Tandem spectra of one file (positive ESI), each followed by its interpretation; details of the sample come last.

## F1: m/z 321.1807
strong (>30%): 150.0914 [C9H12NO+ loss of C8H13NO3] 166.0858 [C9H12NO2+ loss of C8H13NO2] 168.1019 [C9H14NO2+ loss of C8H11NO2] 178.0867 [C10H12NO2+ loss of C7H13NO2] 196.0965 [C10H14NO3+ loss of C7H11NO] 293.1856 [C16H25N2O3+ loss of CO] 303.1694 [C17H23N2O3+ loss of H2O] 321.1809 [C17H25N2O4+ (precursor)]
medium (5-30%): 83.0850 [C6H11+] 108.0804 [C7H10N+] 126.0909 [C7H12NO+ loss of C10H13NO3] 136.0754 [C8H10NO+ loss of C9H15NO3] 148.0758 [C9H10NO+ loss of C8H15NO3] 169.1045 194.0804 [C10H12NO3+ loss of C7H13NO] 273.1581 [C16H21N2O2+ loss of CH4O2] 275.1743 [C16H23N2O2+ loss of CH2O2] 291.1694 [C16H23N2O3+ loss of CH2O] 301.1542 302.1580 304.1741 319.1646
Composition C17H25N2O4+; not identified further. Retention 3.6 min.

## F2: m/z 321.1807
strong (>30%): 126.0909 [C7H12NO+ loss of C10H13NO3] 150.0916 [C9H12NO+ loss of C8H13NO3] 168.1014 [C9H14NO2+ loss of C8H11NO2] 178.0854 [C10H12NO2+ loss of C7H13NO2] 196.0965 [C10H14NO3+ loss of C7H11NO] 275.1756 [C16H23N2O2+ loss of CH2O2] 293.1851 [C16H25N2O3+ loss of CO] 303.1697 [C17H23N2O3+ loss of H2O] 321.1812 [C17H25N2O4+ (precursor)]
medium (5-30%): 83.0852 [C6H11+] 108.0806 [C7H10N+] 136.0754 [C8H10NO+ loss of C9H15NO3] 151.0942 169.1042 197.0999 233.1649 [C14H21N2O+ loss of C3H4O3] 261.1599 [C15H21N2O2+ loss of C2H4O2] 294.1890 304.1729
weak (<5%): 179.0893 194.0833 276.1793
Composition C17H25N2O4+; not identified further. Retention 3.6 min.

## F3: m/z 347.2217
strong (>30%): 347.2213 [C21H31O4+ (precursor)]
medium (5-30%): 173.0951 [C12H13O+ loss of C9H18O3] 329.2119 [C21H29O3+ loss of H2O]
weak (<5%): 95.0852 [C7H11+] 133.0990 135.0793 [C9H11O+] 137.0606 145.0991 147.1203 159.1144 161.0958 [C11H13O+ loss of C10H18O3] 175.1150 191.1061 [C12H15O2+ loss of C9H16O2] 195.1173 229.1572 [C16H21O+ loss of C5H10O3] 241.1545 275.1779 [C21H23+ loss of H8O4] 311.2011 [C21H27O2+ loss of 2 H2O] 330.1419 330.2138 331.2253 345.1726
Composition C21H31O4+; not identified further. Retention 3.6 min.
Candidates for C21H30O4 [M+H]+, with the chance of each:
10% Corticosterone, CC12CCC(=O)C=C1CCC1C2C(O)CC2(C)C(C(=O)CO)CCC12
4% CC12CCC(O)CC1=CCC1C2C(=O)CC2(C)C(C(=O)CO)CCC12
3% formebolone m, CC12C=C(CO)C(=O)C=C1CCC1C2C(O)CC2(C)C1CCC2(C)O
83% not listed

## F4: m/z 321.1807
strong (>30%): 126.0905 [C7H12NO+ loss of C10H13NO3] 136.0748 [C8H10NO+ loss of C9H15NO3] 150.0915 [C9H12NO+ loss of C8H13NO3] 168.1013 [C9H14NO2+ loss of C8H11NO2] 178.0856 [C10H12NO2+ loss of C7H13NO2] 196.0964 [C10H14NO3+ loss of C7H11NO] 275.1746 [C16H23N2O2+ loss of CH2O2] 293.1849 [C16H25N2O3+ loss of CO] 303.1702 [C17H23N2O3+ loss of H2O] 321.1807 [C17H25N2O4+ (precursor)]
medium (5-30%): 83.0850 [C6H11+] 108.0797 [C7H10N+] 151.0956 169.1045 233.1631 261.1608 276.1755 294.1898 304.1745
weak (<5%): 137.0793 179.0891 197.0991
Composition C17H25N2O4+; not identified further. Retention 3.6 min.

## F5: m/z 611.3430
strong (>30%): 344.1705 [C16H26NO7+] 468.2495 593.3324 [C33H45N4O6+ loss of H2O] 611.3417 [C33H47N4O7+ (precursor)]
medium (5-30%): 225.1358 [C12H19NO3+•] 245.1258 271.1455 285.1586 [C17H21N2O2+] 301.1553 [C17H21N2O3+] 318.1858 [C22H24NO+] 336.1710 343.1685 [C24H23O2+] 345.1733 359.1612 [C22H21N3O2+•] 466.2407 [C22H34N4O7+•] 469.2529 485.2463 591.3217 592.3007 594.3417 [C33H46N4O6+•] 608.2467 609.3338
C33H47N4O7+; most likely C33H46N4O7 as [M+H]+. No structure assigned. Likely class: Tetrapyrroles and derivatives. Retention 3.6 min.

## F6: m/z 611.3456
strong (>30%): 344.1723 [C19H24N2O4+•] 468.2513 [C31H34NO3+ loss of C2H13N3O4] 469.2493 [C30H33N2O3+ loss of C3H14N2O4] 593.3329 [C33H45N4O6+ loss of H2O] 611.3448 [C33H47N4O7+ (precursor)]
medium (5-30%): 89.0594 133.0782 177.1114 180.1014 [C10H14NO2+] 212.1271 [C11H18NO3+] 243.1527 289.1571 [C21H21O+] 305.1794 343.1648 [C19H23N2O4+] 345.1767 361.1715 [C14H25N4O7+] 466.2331 [C26H32N3O5+ loss of C7H15NO2] 470.2531 594.3367 595.3347 609.2815 609.3254
C33H47N4O7+; most likely C33H46N4O7 as [M+H]+. No structure assigned. Likely class: Tetrapyrroles and derivatives. Retention 3.7 min.
Candidates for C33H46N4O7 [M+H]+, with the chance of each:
6% CCC1C(C=C2NC(Cc3[nH]c(CC4NC(=O)C(C(C)O)=C4C)c(C)c3CCC(=O)O)=C(CCC(=O)O)C2C)NC(=O)C1C
6% CC=C1C(O)NC(Cc2[nH]c(C=c3[nH]c(=C(O)C4NC(=O)C(C)C4CC)c(C)c3CCC(=O)O)c(CCC(=O)O)c2C)C1C
88% not listed

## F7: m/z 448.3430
strong (>30%): 430.3309 [C27H44NO3+ loss of H2O] 431.3380 [C27H45NO3+•] 448.3409 [C27H46NO4+ (precursor)]
medium (5-30%): 89.0606 102.0665 119.0851 [C9H11+] 128.0710 [C6H10NO2+] 133.0862 138.0929 149.0917 177.1128 197.1307 255.2102 [C19H27+ loss of C8H19NO4] 413.3087 428.3136 432.1471 432.3327 446.1810 446.2293 446.3258
weak (<5%): 87.0458 120.0817
Composition C27H46NO4+; not identified further. Likely class: Steroids and steroid derivatives. Retention 3.8 min.

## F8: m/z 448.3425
strong (>30%): 430.3310 [C27H44NO3+ loss of H2O]
medium (5-30%): 128.0701 [C6H10NO2+] 431.3343 448.3414 [C27H46NO4+ (precursor)]
weak (<5%): 161.1322 [C12H17+] 428.3148 432.3322 446.3020
Composition C27H46NO4+; not identified further. Retention 3.9 min.

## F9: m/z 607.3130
strong (>30%): 180.1034 317.1496 [C17H21N2O4+]
medium (5-30%): 124.0752 [C7H10NO+] 181.1053 257.1287 [C15H17N2O2+] 288.1429 [C13H22NO6+] 301.1551 [C17H21N2O3+] 302.1617 303.1683 [C17H23N2O3+] 315.1347 [C17H19N2O4+] 318.1527 482.2311 [C31H32NO4+ loss of C2H11N3O3] 604.2397 605.2912 607.3101 [C33H43N4O7+ (precursor)]
weak (<5%): 255.1498 [C16H19N2O+] 258.1305 271.1420 345.1456 358.1797 604.2950 605.2435
C33H43N4O7+; most likely C33H42N4O7 as [M+H]+. No structure assigned. Likely class: Tetrapyrroles and derivatives. Retention 3.9 min.
Candidates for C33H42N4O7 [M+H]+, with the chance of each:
8% C=CC1=C(C)C(Cc2[nH]c(Cc3[nH]c(C=C4NC(=O)C(C)C4CC)c(C)c3CCC(=O)O)c(CC(O)C(=O)O)c2C)NC1=O
4% C=CC1=C(C)C(Cc2[nH]c(Cc3[nH]c(C=C4NC(=O)C(C)C4CCO)c(C)c3CCC(=O)O)c(CCC(=O)O)c2C)NC1=O
4% C=CC1=C(C)C(Cc2[nH]c(Cc3[nH]c(C=C4NC(=O)C(C)C4C(C)O)c(C)c3CCC(=O)O)c(CCC(=O)O)c2C)NC1=O
3% CC=C1C(=O)NC(Cc2[nH]c(Cc3[nH]c(C=C4NC(=O)C(C)C4CC)c(C)c3CCC(=O)O)c(CCC(=O)O)c2C)C1=CO
81% not listed

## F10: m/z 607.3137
strong (>30%): 180.1008 [C10H14NO2+] 303.1696 [C17H23N2O3+] 317.1501 [C17H21N2O4+] 607.3111 [C33H43N4O7+ (precursor)]
medium (5-30%): 301.1535 [C17H21N2O3+] 315.1351 [C20H17N3O+•] 318.1504 319.1543 482.2258 [C26H32N3O6+ loss of C7H11NO] 604.2992
weak (<5%): 124.0767 164.0719 181.1051 289.1496 304.1750 305.1771 327.1355 484.2406 605.2457 605.2798 605.3157 605.3873
C33H43N4O7+; most likely C33H42N4O7 as [M+H]+. No structure assigned. Likely class: Tetrapyrroles and derivatives. Retention 3.9 min.
Candidates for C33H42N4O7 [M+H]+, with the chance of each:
8% C=CC1=C(C)C(Cc2[nH]c(Cc3[nH]c(C=C4NC(=O)C(C)C4CC)c(C)c3CCC(=O)O)c(CC(O)C(=O)O)c2C)NC1=O
4% C=CC1=C(C)C(Cc2[nH]c(Cc3[nH]c(C=C4NC(=O)C(C)C4CCO)c(C)c3CCC(=O)O)c(CCC(=O)O)c2C)NC1=O
4% C=CC1=C(C)C(Cc2[nH]c(Cc3[nH]c(C=C4NC(=O)C(C)C4C(C)O)c(C)c3CCC(=O)O)c(CCC(=O)O)c2C)NC1=O
3% CC=C1C(=O)NC(Cc2[nH]c(Cc3[nH]c(C=C4NC(=O)C(C)C4CC)c(C)c3CCC(=O)O)c(CCC(=O)O)c2C)C1=CO
81% not listed

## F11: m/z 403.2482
strong (>30%): 367.2268 [C24H31O3+ loss of 2 H2O] 403.2475 [C24H35O5+ (precursor)]
medium (5-30%): 97.0648 [C6H9O+] 109.0659 321.2208 [C23H29O+ loss of CH6O4] 339.2325 [C23H31O2+ loss of CH2O2 + H2O] 349.2155 [C24H29O2+ loss of 3 H2O] 368.2290 369.2408 385.2368 [C24H33O4+ loss of H2O] 386.2408 387.2532 401.2345
weak (<5%): 123.0787 157.0980 163.1111 [C11H15O+] 229.1570 303.2056 331.2023 341.2468 [C23H33O2+ loss of CH2O3] 350.2213 351.2288
C24H35O5+; most likely C24H34O5 as [M+H]+. No structure assigned. Likely class: Steroids and steroid derivatives. Retention 4.0 min.

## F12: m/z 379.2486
strong (>30%): 297.2213 [C21H29O+ loss of CH6O4] 315.2313 [C21H31O2+ loss of CH2O2 + H2O] 361.2373 [C22H33O4+ loss of H2O] 379.2462 [C22H35O5+ (precursor)]
medium (5-30%): 135.1138 145.1003 [C11H13+] 171.1160 [C13H15+] 183.1136 185.1334 197.1307 251.1798 [C19H23+ loss of C3H12O5] 269.1860 279.2101 [C21H27+ loss of CH8O5] 287.1981 316.2331 325.2159 [C22H29O2+ loss of 3 H2O] 333.2403 [C21H33O3+ loss of CH2O2] 343.2302 345.2070 362.2417 363.2550 377.2242
C22H35O5+; most likely C22H34O5 as [M+H]+. No structure assigned. Retention 4.0 min.

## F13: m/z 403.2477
strong (>30%): 367.2270 [C24H31O3+ loss of 2 H2O] 403.2469 [C24H35O5+ (precursor)]
medium (5-30%): 97.0633 109.0640 [C7H9O+] 225.1275 [C16H17O+ loss of C8H18O4] 339.2340 349.2167 [C24H29O2+ loss of 3 H2O] 368.2325 369.2430 385.2379 [C24H33O4+ loss of H2O] 386.2402 387.2562 401.2300
weak (<5%): 127.0741 [C7H11O2+] 199.1494 211.1485 [C16H19+ loss of C8H16O5] 253.1609 271.1723 321.2155 341.2471 [C23H33O2+ loss of CH2O3] 347.2059 351.2310
C24H35O5+; most likely C24H34O5 as [M+H]+. No structure assigned. Likely class: Steroids and steroid derivatives. Retention 4.0 min.

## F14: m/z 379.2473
strong (>30%): 297.2209 [C21H29O+ loss of CH6O4] 315.2311 [C21H31O2+ loss of CH2O2 + H2O] 333.2431 [C21H33O3+ loss of CH2O2] 361.2361 [C22H33O4+ loss of H2O] 362.2396
medium (5-30%): 119.0858 [C9H11+] 157.1011 [C12H13+] 171.1174 [C13H15+] 173.1322 [C13H17+] 185.1346 187.1470 [C14H19+ loss of C8H16O5] 197.1306 253.1956 [C19H25+ loss of C3H10O5] 279.2093 [C21H27+ loss of CH8O5] 285.2164 316.2357 325.2126 343.2339 345.2217 363.2517 377.2336 379.2471 [C22H35O5+ (precursor)]
C22H35O5+; most likely C22H34O5 as [M+H]+. No structure assigned. Retention 4.0 min.

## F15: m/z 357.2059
strong (>30%): 121.0639 [C8H9O+] 311.1997 [C21H27O2+ loss of CH2O2] 339.1949 [C22H27O3+ loss of H2O]
medium (5-30%): 109.1013 [C8H13+] 135.0800 [C9H11O+] 147.0799 [C10H11O+] 161.0959 [C11H13O+ loss of C11H16O3] 171.0800 [C12H11O+ loss of C10H18O3] 173.0952 [C12H13O+ loss of C10H16O3] 177.1262 [C12H17O+ loss of C10H12O3] 203.1427 [C14H19O+ loss of C8H10O3] 225.1282 241.1224 [C16H17O2+ loss of C6H12O2] 253.1574 [C18H21O+ loss of C4H8O3] 265.1594 293.1893 [C21H25O+ loss of CH2O2 + H2O] 294.1938 312.2043 340.2001 355.2456 357.2062 [C22H29O4+ (precursor)]
weak (<5%): 267.1733 [C19H23O+ loss of C3H6O3]
Composition C22H29O4+; not identified further. Likely class: Steroids and steroid derivatives. Retention 4.2 min.

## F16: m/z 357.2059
strong (>30%): 311.2015 339.1953 [C22H27O3+ loss of H2O]
medium (5-30%): 121.0644 [C8H9O+] 133.1006 [C10H13+] 135.0803 [C9H11O+] 147.0793 [C10H11O+] 161.0952 [C11H13O+ loss of C11H16O3] 173.0953 [C12H13O+ loss of C10H16O3] 177.1260 [C12H17O+ loss of C10H12O3] 203.1441 225.1269 [C16H17O+ loss of C6H12O3] 241.1207 [C16H17O2+ loss of C6H12O2] 253.1589 [C18H21O+ loss of C4H8O3] 265.1581 [C19H21O+ loss of C3H8O3] 293.1884 [C21H25O+ loss of CH2O2 + H2O] 312.2050 340.1985 355.2485 357.2052 [C22H29O4+ (precursor)]
weak (<5%): 159.1170 [C12H15+ loss of C10H14O4] 171.0803 [C12H11O+ loss of C10H18O3] 294.1939
C22H29O4+; most likely C22H28O4 as [M+H]+. No structure assigned. Retention 4.2 min.
Candidates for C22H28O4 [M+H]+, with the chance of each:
8% CC(C(=O)O)C1CCC2C3CCC4=CC(=O)C=CC4(C)C3C(=O)CC12C
5% CC1CC2C3CCC4=CC(=O)C=CC4(C)C3CCC2(C)C1C(=O)C(=O)O
5% CC(C(=O)O)C1CCC2C3CCC4=CC(=O)C=CC4(C)C3CC(=O)C12C (in silico)
4% CC1CC2C3CCC4=CC(=O)C=CC4(C)C34OC4CC2(C)C1C(=O)CO
78% not listed

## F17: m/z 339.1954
strong (>30%): 121.0648 [C8H9O+] 147.0812 225.1285 265.1580 [C19H21O+ loss of C3H6O2] 293.1909 311.2003 [C21H27O2+ loss of CO] 339.1938 [C22H27O3+ (precursor)]
medium (5-30%): 83.0848 [C6H11+] 109.1020 133.1010 [C10H13+] 135.0804 [C9H11O+] 145.0983 159.0793 [C11H11O+ loss of C11H16O2] 161.0957 [C11H13O+ loss of C11H14O2] 171.0795 [C12H11O+ loss of C10H16O2] 173.0965 [C12H13O+ loss of C10H14O2] 177.1234 185.1347 203.1424 [C14H19O+ loss of C8H8O2] 241.1172 253.1574 [C18H21O+ loss of C4H6O2] 294.1881
Composition C22H27O3+; not identified further. Retention 4.2 min.
Candidates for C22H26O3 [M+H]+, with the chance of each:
19% CC12C=CC(=O)C=C1CCC1C2C=CC2(C)C1CCC21CCC(=O)O1
5% CC12C=CC(=O)C=C1C=CC1C2CCC2(C)C1CCC21CCC(=O)O1
76% not listed

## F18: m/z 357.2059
strong (>30%): 311.2000 [C21H27O2+ loss of CH2O2] 339.1955 [C22H27O3+ loss of H2O]
medium (5-30%): 121.0643 [C8H9O+] 135.0795 [C9H11O+] 147.0801 [C10H11O+] 159.1172 [C12H15+ loss of C10H14O4] 161.0952 [C11H13O+ loss of C11H16O3] 171.0798 [C12H11O+ loss of C10H18O3] 173.0965 [C12H13O+ loss of C10H16O3] 177.1270 [C12H17O+ loss of C10H12O3] 203.1423 [C14H19O+ loss of C8H10O3] 225.1257 253.1592 [C18H21O+ loss of C4H8O3] 265.1568 293.1900 [C21H25O+ loss of CH2O2 + H2O] 294.1926 312.2048 340.1992 355.2558 357.2058 [C22H29O4+ (precursor)]
weak (<5%): 109.1015 [C8H13+] 266.1620
Composition C22H29O4+; not identified further. Likely class: Steroids and steroid derivatives. Retention 4.2 min.

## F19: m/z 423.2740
strong (>30%): 341.2466 [C23H33O2+ loss of CH6O4] 351.2327 359.2596 369.2415 [C24H33O3+ loss of 3 H2O] 387.2523 [C24H35O4+ loss of 2 H2O] 405.2629 [C24H37O5+ loss of H2O] 406.2659 423.2707 [C24H39O6+ (precursor)]
medium (5-30%): 119.0846 [C9H11+] 133.1009 [C10H13+] 145.1022 171.1182 197.1329 [C15H17+] 199.1448 247.1714 323.2372 [C23H31O+ loss of CH8O5] 333.2223 342.2498 360.2635 370.2477 388.2554 389.2579
C24H39O6+; most likely C24H38O6 as [M+H]+. No structure assigned. Retention 4.3 min.

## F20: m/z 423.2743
strong (>30%): 341.2469 [C23H33O2+ loss of CH6O4] 351.2329 359.2570 [C23H35O3+ loss of CH2O2 + H2O] 369.2414 [C24H33O3+ loss of 3 H2O] 387.2526 [C24H35O4+ loss of 2 H2O] 405.2635 [C24H37O5+ loss of H2O] 423.2758 [C24H39O6+ (precursor)]
medium (5-30%): 121.1005 [C9H13+] 145.1003 [C11H13+] 159.1165 [C12H15+] 185.1323 [C14H17+] 199.1472 [C15H19+] 247.1707 305.2215 323.2377 [C23H31O+ loss of CH8O5] 333.2202 [C24H29O+ loss of H10O5] 342.2485 352.2333 353.2456 370.2438 388.2562 406.2689
Composition C24H39O6+; not identified further. Likely class: Steroids and steroid derivatives. Retention 4.3 min.

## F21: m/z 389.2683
strong (>30%): 353.2454 [C24H33O2+ loss of 2 H2O] 371.2576 [C24H35O3+ loss of H2O]
medium (5-30%): 119.0870 135.0803 [C9H11O+] 143.0858 [C11H11+] 145.0993 147.1161 [C11H15+] 159.1169 [C12H15+] 161.1319 [C12H17+] 169.0962 171.1171 [C13H15+] 173.0926 185.1328 [C14H17+] 245.1553 335.2368 [C24H31O+ loss of 3 H2O] 351.2324 354.2518 355.2598 369.2393 372.2605 387.2467 389.2686 [C24H37O4+ (precursor)]
Composition C24H37O4+; not identified further. Retention 4.3 min.

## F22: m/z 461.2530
strong (>30%): 407.2215 [C26H31O4+ loss of 3 H2O] 425.2309 [C26H33O5+ loss of 2 H2O] 461.2550 [C26H37O7+ (precursor)]
medium (5-30%): 111.0773 119.0843 [C9H11+] 157.1038 159.1172 [C12H15+] 171.1152 173.0961 [C12H13O+] 185.0958 [C13H13O+] 201.1246 207.1139 227.1438 229.1227 [C15H17O2+] 249.1306 265.1192 271.1296 389.2115 [C26H29O3+ loss of H8O4] 408.2294 [C26H32O4+•] 443.2397 444.2502 [C26H36O6+•] 459.2471
Composition C26H37O7+; not identified further. Retention 4.3 min.

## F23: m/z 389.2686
strong (>30%): 353.2477 [C24H33O2+ loss of 2 H2O] 371.2582 [C24H35O3+ loss of H2O]
medium (5-30%): 145.0992 147.1176 157.0976 159.1160 [C12H15+] 161.1321 [C12H17+] 183.1157 [C14H15+] 197.1330 [C15H17+ loss of C9H20O4] 209.1302 245.1537 [C16H21O2+ loss of C8H16O2] 249.1826 271.1698 [C18H23O2+ loss of C6H14O2] 335.2368 [C24H31O+ loss of 3 H2O] 351.2283 354.2484 355.2624 369.2402 372.2622 373.2721 387.2544 389.2711 [C24H37O4+ (precursor)]
Composition C24H37O4+; not identified further. Retention 4.3 min.

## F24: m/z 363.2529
strong (>30%): 299.2368 [C21H31O+ loss of CH2O2 + H2O] 317.2463 [C21H33O2+ loss of CH2O2] 345.2419 [C22H33O3+ loss of H2O]
medium (5-30%): 97.0649 [C6H9O+] 119.0854 [C9H11+] 133.1006 [C10H13+] 145.1017 [C11H13+] 147.1146 159.1167 [C12H15+] 161.1336 171.1167 [C13H15+ loss of C9H20O4] 173.1329 [C13H17+ loss of C9H18O4] 187.1465 253.1933 281.2248 [C21H29+ loss of CH6O4] 282.2284 300.2428 318.2533 327.2306 [C22H31O2+ loss of 2 H2O] 346.2466 361.2371 363.2526 [C22H35O4+ (precursor)]
C22H35O4+; most likely C22H34O4 as [M+H]+. No structure assigned. Retention 4.4 min.

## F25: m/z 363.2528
strong (>30%): 299.2366 [C21H31O+ loss of CH2O2 + H2O] 317.2466 [C21H33O2+ loss of CH2O2] 345.2421 [C22H33O3+ loss of H2O]
medium (5-30%): 119.0845 [C9H11+] 133.1007 [C10H13+] 159.1162 [C12H15+] 173.1323 [C13H17+ loss of C9H18O4] 187.1480 [C14H19+ loss of C8H16O4] 281.2257 [C21H29+ loss of CH6O4] 300.2402 318.2502 327.2339 346.2439 361.2362 363.2516 [C22H35O4+ (precursor)]
weak (<5%): 145.1007 [C11H13+] 147.1158 [C11H15+] 161.1314 253.1934 271.2061 [C19H27O+ loss of C3H8O3] 282.2275 347.2470
C22H35O4+; most likely C22H34O4 as [M+H]+. No structure assigned. Retention 4.4 min.

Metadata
Source: Homo sapiens
MS platform: maXis impact HD
Preparation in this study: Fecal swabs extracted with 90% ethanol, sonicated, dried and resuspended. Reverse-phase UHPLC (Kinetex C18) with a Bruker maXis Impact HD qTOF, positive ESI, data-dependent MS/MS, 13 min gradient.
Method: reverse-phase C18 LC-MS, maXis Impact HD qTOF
Material: stool (fecal swab)
Extract: 90% ethanol-water
Title: American Gut Phase 1 - Metabolomics
Keywords: human, stool, fecal, metabolome
